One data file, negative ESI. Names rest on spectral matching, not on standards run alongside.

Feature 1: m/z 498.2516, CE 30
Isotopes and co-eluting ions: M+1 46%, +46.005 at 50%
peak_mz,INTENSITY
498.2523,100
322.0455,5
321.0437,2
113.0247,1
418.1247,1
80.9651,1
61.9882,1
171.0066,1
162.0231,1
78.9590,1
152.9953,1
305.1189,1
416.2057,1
Unknown. RT = 227 s

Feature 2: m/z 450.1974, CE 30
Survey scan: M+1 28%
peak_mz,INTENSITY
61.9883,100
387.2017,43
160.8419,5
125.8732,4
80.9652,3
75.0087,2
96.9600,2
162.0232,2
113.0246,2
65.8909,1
Precursor ion composition C19H32NO11-; no structure assigned. RT = 227 s

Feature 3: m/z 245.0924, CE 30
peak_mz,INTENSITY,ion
203.0823,100,C11H11N2O2- (C2H2O lost)
245.0928,62,C13H13N2O3- precursor
116.0350,45,C4H6NO3- (*C(N=C(C)O)C(=O)O)
74.0246,42,C2H4NO2- glycinate
72.0453,18,C3H6NO-
201.1025,15,C12H13N2O- (CO2 lost)
98.0245,9,C4H4NO2-
116.0501,9,C8H6N- (*c1c[nH]c2ccccc12)
58.0296,8,C2H4NO-
80.9648,7,
79.9575,5,
183.0923,2,
70.0297,2,C3H4NO-
204.0848,2,
[M-H]-, C13H14N2O3, CC(O)=NC(Cc1c[nH]c2ccccc12)C(=O)O, N-Acetyltryptophan [level 2]. RT = 227 s

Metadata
Sample origin: Mus musculus
MS platform: Thermo Orbitrap Exploris 120
Preparation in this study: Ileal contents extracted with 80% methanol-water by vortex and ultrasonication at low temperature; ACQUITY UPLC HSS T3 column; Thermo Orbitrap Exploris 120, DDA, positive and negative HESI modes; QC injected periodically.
Run details: material: ileal contents; strain: C57BL/6J; dose: 24 mg/kg; treatment: sodium fluoride (gavage); time: 8 weeks; extract: 80% methanol-water
Title: High fluoride exposure disrupts the intestinal microbiota and induces intestinal barrier damage
